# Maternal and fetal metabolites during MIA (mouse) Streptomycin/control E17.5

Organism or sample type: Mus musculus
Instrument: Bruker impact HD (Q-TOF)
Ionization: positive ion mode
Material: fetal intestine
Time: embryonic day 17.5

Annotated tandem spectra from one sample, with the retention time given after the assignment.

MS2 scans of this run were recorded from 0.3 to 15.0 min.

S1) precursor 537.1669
137.0454 100 C5H5N4O+
269.0862 37 C9H17O9+
138.0467 15
268.1031 12
136.0607 10
441.0009 5
S2) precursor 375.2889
357.2787 100 C24H37O2+ loss of H2O
355.2621 17
122.1036 12
357.2334 11
358.2805 11
215.1754 10
201.1655 9
321.2607 9
358.1154 7
79.0511 7
S3) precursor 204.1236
204.1225 100 precursor
85.0278 40 C4H5O2+
145.0491 12 C6H9O4+ loss of C3H9N
144.1057 8
113.0062 4
102.0509 4
131.0319 4
129.0206 3
116.0164 3
146.9844 3
S4) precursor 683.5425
353.2664 100 C19H38NaO4+
354.2692 21
351.2293 15
S5) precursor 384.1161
252.0730 100 C9H10N5O4+
384.1179 34 precursor
234.0621 33 C9H8N5O3+
331.2315 22
188.0549 20 C7H10NO5+
265.0299 18 C5H7N5O8+•
318.9536 17
162.0758 16 C6H12NO4+
253.0727 13 C13H9N4O2+
239.0495 11
S6) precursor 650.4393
184.0740 100 C5H15NO4P+
650.4420 58 precursor
125.0027 4
S7) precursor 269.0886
137.0452 100 C5H5N4O+ from *n1cnc2c(=O)nc[nH]c21
136.0618 19
138.0475 8
S8) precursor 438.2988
438.2990 100 precursor
266.2852 51 C18H36N+
284.2947 15 C18H38NO+
420.2876 9 C21H43NO5P+ loss of H2O
267.2865 6
364.2640 5
155.0088 3
395.2572 2
S9) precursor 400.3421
400.3424 100 precursor
85.0281 31 C4H5O2+
341.2664 6
144.1031 3
125.0002 2
239.2359 2 C16H31O+
342.2750 2
257.2473 2 C16H33O2+
184.0746 1
264.2773 1
S10) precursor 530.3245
530.3223 100 precursor
389.3049 36 C25H41O3+
390.3091 13
512.3141 10 C27H47NO6P+ loss of H2O
527.3762 7
173.0219 6
513.3168 6
358.3109 5 C24H40NO+
437.2043 4
140.0709 4 C7H10NO2+
S11) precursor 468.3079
327.2879 100 C20H39O3+
468.3087 84 precursor
466.3327 33
328.2936 18
450.3000 16
313.2708 14
407.2570 13 C20H40O6P+ loss of C2H7NO
451.3004 12
423.2885 10 C21H44O6P+ loss of CH3NO
216.0619 9
S12) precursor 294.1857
294.1843 100 precursor
233.1324 62 C18H17+ loss of C2H7NO
191.0850 49 C15H11+
218.1115 30
155.0878 21
234.1403 19 C18H18+•
117.0703 16 C9H9+
205.1008 15 C16H13+ loss of C4H11NO
204.0958 14
196.0107 13
S13) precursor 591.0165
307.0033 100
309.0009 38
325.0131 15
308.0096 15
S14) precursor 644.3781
644.3739 100 precursor
341.3063 80 C21H41O3+
188.0921 49 C8H14NO4+
560.3345 22 C28H51NO8P+ loss of CH8O4
342.3107 18
626.3692 18
608.3560 17 C29H55NO10P+ loss of 2 H2O
152.0708 15 C8H10NO2+
542.3212 13
561.3431 8 C28H52NO8P+•
S15) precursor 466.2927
325.2726 100 C20H37O3+
466.2966 95 precursor
448.2893 40
326.2795 17
294.2798 12 C19H36NO+
254.9600 12
97.1010 11 C7H13+
390.9746 11
125.0977 10
155.0186 10
S16) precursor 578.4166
578.4172 100 precursor
184.0730 55 C5H15NO4P+
104.1072 17 C5H14NO+
185.0812 11 C9H13O4+
395.3483 10
125.0028 7
563.3624 3
258.1097 3 C8H21NO6P+
396.3427 3
98.9850 2 H4O4P+
S17) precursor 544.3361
544.3375 100 precursor
184.0742 59
339.2921 29 C24H37N+•
146.9825 24 C2H5NaO4P+
485.2627 16 C23H43NaO7P+ loss of C3H9N
104.1049 14
541.3267 10
340.2884 9
86.0979 9
459.2516 8
S18) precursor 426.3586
426.3597 100 precursor
85.0287 24 C4H5O2+
367.2890 3
144.0947 3
265.2544 2
109.0996 2
129.0766 2
325.2455 1
95.0855 1 C7H11+
111.1176 1 C8H15+
S19) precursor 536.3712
536.3711 100 precursor
184.0737 60 C5H15NO4P+
104.1070 33 C5H14NO+
140.0672 19
339.2893 13 C21H39O3+
124.9970 12
533.2584 12
341.3061 10 C21H41O3+
494.6896 10
372.2837 9
S20) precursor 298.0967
136.0616 100 C5H6N5+
298.0948 33 precursor
137.0652 12

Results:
S1 (537.1669): Ion formula C20H25N8O10+; adduct and structure open. Class: Purine nucleosides. Eluted at 0.6 min.
Structure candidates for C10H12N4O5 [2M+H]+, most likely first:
Inosine, O=c1nc[nH]c2c1ncn2C1OC(CO)C(O)C1O 30%
none of these 70%
S2 (375.2889): Ion formula C24H39O3+; adduct and structure open. Eluted at 6.4 min.
S3 (204.1236): Ion formula C9H18NO4+; adduct and structure open. Eluted at 0.3 min.
S4 (683.5425): Ion formula C38H76NaO8+; adduct and structure open. Confidence 0.95. Eluted at 9.3 min.
S5 (384.1161): C14H18N5O8+; most likely C14H17N5O8 as [M+H]+. No structure assigned. Eluted at 0.6 min.
Structure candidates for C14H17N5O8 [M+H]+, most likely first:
S-N6-succinyladenosine, O=C(O)CC(Nc1ncnc2c1ncn2C1OC(CO)C(O)C1O)C(=O)O 44%
none of these 56%
S6 (650.4393): Ion formula C33H65NO9P+; adduct and structure open. Confidence 1.00. Eluted at 8.7 min.
S7 (269.0886): Best structure, with high confidence: Inosine, O=c1nc[nH]c2c1ncn2C1OC(CO)C(O)C1O (C10H12N4O5, [M+H]+). Class: Purine nucleosides. Eluted at 0.6 min.
Structure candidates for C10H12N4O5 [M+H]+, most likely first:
Inosine, O=c1nc[nH]c2c1ncn2C1OC(CO)C(O)C1O 91%
none of these 9%
S8 (438.2988): Tentative: LPE O-16:1 (C21H44NO6P, [M+H]+). Eluted at 7.4 min.
S9 (400.3421): Level 3: CAR 16:0 | C23H45NO4 | [M+H]+. Eluted at 7.6 min.
S10 (530.3245): Level 3: LPE 22:4 | C27H48NO7P | [M+H]+. Eluted at 7.6 min.
S11 (468.3079): Lipid: LPE 17:0 (C22H46NO7P, [M+H]+). Eluted at 7.6 min.
S12 (294.1857): Ion formula C20H24NO+; adduct and structure open. Confidence 0.99. Eluted at 4.5 min.
S13 (591.0165): Ion formula C20H18Cl2N8NaO4S2+; adduct and structure open. Confidence 0.97. Eluted at 2.5 min.
S14 (644.3781): C29H59NO12P+; most likely C29H58NO12P as [M+H]+. No structure assigned. Eluted at 7.8 min.
Structure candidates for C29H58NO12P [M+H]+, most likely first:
CCCCCCCCCCCCCCCCCC(=O)OCC(O)COP(=O)(O)OCCNCC1(O)OCC(O)C(O)C1O 17%
CCCCCCCCCCCCCCCCCC(=O)OC(CO)COP(=O)(O)OCCNCC1(O)OCC(O)C(O)C1O 17%
none of these 66%
S15 (466.2927): Lipid: LPE 17:1 (C22H44NO7P, [M+H]+). Double-bond position and branching are not determined. Eluted at 7.0 min.
S16 (578.4166): [M+H]+ of LPC 22:1, C30H60NO7P (rule-based lipid annotation). Eluted at 9.3 min.
S17 (544.3361): Ion formula C26H52NNaO7P+; adduct and structure open. Eluted at 7.4 min.
S18 (426.3586): Ion formula C25H48NO4+; adduct and structure open. Eluted at 7.9 min.
S19 (536.3712): LPC 19:1, C27H54NO7P, [M+H]+; lysophosphatidylcholine by its class-specific fragments. Eluted at 7.9 min.
S20 (298.0967): 5'-methylthioadenosine, CSCC1OC(n2cnc3c(N)ncnc32)C(O)C1O or a close isomer (C11H15N5O3S, [M+H]+). Eluted at 1.5 min.
Structure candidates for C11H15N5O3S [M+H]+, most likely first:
5'-methylthioadenosine, CSCC1OC(n2cnc3c(N)ncnc32)C(O)C1O 46%
none of these 54%
